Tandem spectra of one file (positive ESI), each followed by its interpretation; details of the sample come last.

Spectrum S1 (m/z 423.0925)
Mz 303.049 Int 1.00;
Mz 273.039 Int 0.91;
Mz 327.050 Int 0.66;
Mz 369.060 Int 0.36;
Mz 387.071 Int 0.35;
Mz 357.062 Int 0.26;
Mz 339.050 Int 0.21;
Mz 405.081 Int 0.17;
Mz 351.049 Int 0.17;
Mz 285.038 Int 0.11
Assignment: Neutral formula C19H18O11 ([M+H]+); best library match Mangiferin, SMILES O=c1c2cc(O)c(O)cc2oc2cc(O)c(C3OC(CO)C(O)C(O)C3O)c(O)c12. Observed at 6.1 min.
Fragment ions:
- 273.039: C14H9O6+
- 303.049: C15H11O7+
- 327.050: C17H11O7+ (C2H8O4 lost)
- 339.050: C18H11O7+ (CH8O4 lost)
- 351.049: C19H11O7+ (H8O4 lost)
- 357.062: C18H13O8+ (CH6O3 lost)
- 369.060: C19H13O8+ (3 H2O lost)
- 387.071: C19H15O9+ (2 H2O lost)
- 405.081: C19H17O10+ (H2O lost)

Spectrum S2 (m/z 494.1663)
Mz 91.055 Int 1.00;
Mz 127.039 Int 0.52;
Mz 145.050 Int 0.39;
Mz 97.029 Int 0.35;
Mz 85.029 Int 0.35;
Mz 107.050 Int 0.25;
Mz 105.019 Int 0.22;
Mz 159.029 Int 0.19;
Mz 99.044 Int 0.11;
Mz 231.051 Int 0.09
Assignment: Ion C23H28NO11+, likely [M+NH4]+ of C23H24O11; structure open. (p = 0.98). Observed at 6.1 min.
Fragment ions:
- 85.029: C4H5O2+
- 91.055: C7H7+
- 97.029: C5H5O2+
- 99.044: C5H7O2+
- 105.019: C3H5O4+
- 107.050: C7H7O+
- 127.039: C6H7O3+
- 145.050: C6H9O4+
- 159.029: C6H7O5+
- 231.051: C9H11O7+

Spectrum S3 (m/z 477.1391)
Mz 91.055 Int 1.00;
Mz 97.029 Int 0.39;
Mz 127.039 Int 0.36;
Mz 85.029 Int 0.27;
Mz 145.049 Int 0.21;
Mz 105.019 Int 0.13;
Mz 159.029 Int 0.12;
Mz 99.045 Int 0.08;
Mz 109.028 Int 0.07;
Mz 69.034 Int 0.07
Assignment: Ion C23H25O11+, likely [M+H]+ of C23H24O11; structure open. (p = 0.77). Observed at 6.2 min.
Chance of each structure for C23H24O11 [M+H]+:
- O=C(O)CC(=O)OCC1OC(Oc2ccccc2C(=O)OCc2ccccc2)C(O)C(O)C1O (in silico), p=0.16
- not listed, p=0.84
Fragment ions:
- 69.034: C4H5O+
- 85.029: C4H5O2+
- 91.055: C7H7+
- 97.029: C5H5O2+
- 99.045: C5H7O2+
- 105.019: C3H5O4+
- 109.028: C6H5O2+
- 127.039: C6H7O3+
- 145.049: C6H9O4+
- 159.029: C6H7O5+

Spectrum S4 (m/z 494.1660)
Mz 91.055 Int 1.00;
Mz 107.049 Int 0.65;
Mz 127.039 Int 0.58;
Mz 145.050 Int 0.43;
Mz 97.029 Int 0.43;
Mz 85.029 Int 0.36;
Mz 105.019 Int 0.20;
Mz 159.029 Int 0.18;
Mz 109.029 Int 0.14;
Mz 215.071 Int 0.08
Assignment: Ion C23H28NO11+, likely [M+NH4]+ of C23H24O11; structure open. (p = 0.98). Observed at 6.2 min.
Fragment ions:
- 85.029: C4H5O2+
- 91.055: C7H7+
- 97.029: C5H5O2+
- 105.019: C3H5O4+
- 107.049: C7H7O+
- 109.029: C6H5O2+
- 127.039: C6H7O3+
- 145.050: C6H9O4+
- 159.029: C6H7O5+
- 215.071: C13H11O3+

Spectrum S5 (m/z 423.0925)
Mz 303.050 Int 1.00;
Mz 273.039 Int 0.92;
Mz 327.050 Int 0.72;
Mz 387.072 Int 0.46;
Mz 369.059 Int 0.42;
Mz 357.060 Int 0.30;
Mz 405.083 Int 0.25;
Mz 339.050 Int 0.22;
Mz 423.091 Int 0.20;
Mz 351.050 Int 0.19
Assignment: Neutral formula C19H18O11 ([M+H]+); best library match Mangiferin, SMILES O=c1c2cc(O)c(O)cc2oc2cc(O)c(C3OC(CO)C(O)C(O)C3O)c(O)c12. Observed at 6.2 min.
Fragment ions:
- 273.039: C14H9O6+
- 303.050: C15H11O7+
- 327.050: C17H11O7+ (C2H8O4 lost)
- 339.050: C18H11O7+ (CH8O4 lost)
- 351.050: C19H11O7+ (H8O4 lost)
- 357.060: C18H13O8+ (CH6O3 lost)
- 387.072: C19H15O9+ (2 H2O lost)
- 405.083: C19H17O10+ (H2O lost)
- 423.091: C19H19O11+ (precursor)

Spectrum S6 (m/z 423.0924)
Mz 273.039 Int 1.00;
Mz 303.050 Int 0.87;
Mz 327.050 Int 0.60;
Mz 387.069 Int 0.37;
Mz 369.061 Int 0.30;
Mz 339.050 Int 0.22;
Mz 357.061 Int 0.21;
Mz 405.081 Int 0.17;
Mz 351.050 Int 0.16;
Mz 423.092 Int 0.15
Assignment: Level 2: Mangiferin | C19H18O11 | [M+H]+ | O=c1c2cc(O)c(O)cc2oc2cc(O)c(C3OC(CO)C(O)C(O)C3O)c(O)c12. Observed at 6.1 min.
Fragment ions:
- 273.039: C14H9O6+
- 303.050: C15H11O7+
- 327.050: C17H11O7+ (C2H8O4 lost)
- 339.050: C18H11O7+ (CH8O4 lost)
- 351.050: C19H11O7+ (H8O4 lost)
- 357.061: C18H13O8+ (CH6O3 lost)
- 369.061: C19H13O8+ (3 H2O lost)
- 423.092: C19H19O11+ (precursor)

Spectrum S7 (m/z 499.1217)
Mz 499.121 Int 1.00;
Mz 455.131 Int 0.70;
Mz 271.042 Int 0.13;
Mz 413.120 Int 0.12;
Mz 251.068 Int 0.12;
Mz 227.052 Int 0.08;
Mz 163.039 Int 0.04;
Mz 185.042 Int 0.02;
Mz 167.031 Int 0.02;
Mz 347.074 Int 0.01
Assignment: Ion C23H24NaO11+, likely [M+Na]+ of C23H24O11; structure open. (p = 0.99). Observed at 6.1 min.
Chance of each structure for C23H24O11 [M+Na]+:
- O=C(O)CC(=O)OCC1OC(Oc2ccccc2COC(=O)c2ccccc2)C(O)C(O)C1O (in silico), p=0.20
- not listed, p=0.80
Fragment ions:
- 163.039: C9H7O3+
- 227.052: C8H12NaO6+
- 251.068: C14H12NaO3+
- 271.042: C9H12NaO8+
- 413.120: C20H22NaO8+ (C3H2O3 lost)
- 455.131: C22H24NaO9+ (CO2 lost)
- 499.121: C23H24NaO11+ (precursor)

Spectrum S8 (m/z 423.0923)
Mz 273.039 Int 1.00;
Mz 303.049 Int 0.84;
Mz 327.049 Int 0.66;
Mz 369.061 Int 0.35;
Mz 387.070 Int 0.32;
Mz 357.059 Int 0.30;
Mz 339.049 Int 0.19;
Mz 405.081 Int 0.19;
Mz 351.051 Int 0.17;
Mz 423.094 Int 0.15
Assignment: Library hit: Mangiferin; C19H18O11; [M+H]+; O=c1c2cc(O)c(O)cc2oc2cc(O)c(C3OC(CO)C(O)C(O)C3O)c(O)c12. Observed at 6.2 min.
Fragment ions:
- 273.039: C14H9O6+
- 303.049: C15H11O7+
- 351.051: C19H11O7+ (H8O4 lost)
- 369.061: C19H13O8+ (3 H2O lost)
- 405.081: C19H17O10+ (H2O lost)
- 423.094: C19H19O11+ (precursor)

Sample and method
Species: Cola nitida
MS platform: Orbitrap Fusion
Study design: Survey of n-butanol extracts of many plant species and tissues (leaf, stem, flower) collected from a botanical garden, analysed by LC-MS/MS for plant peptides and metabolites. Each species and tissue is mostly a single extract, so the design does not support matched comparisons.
Setting: botanical garden, adult live plants
Material: leaf
Study: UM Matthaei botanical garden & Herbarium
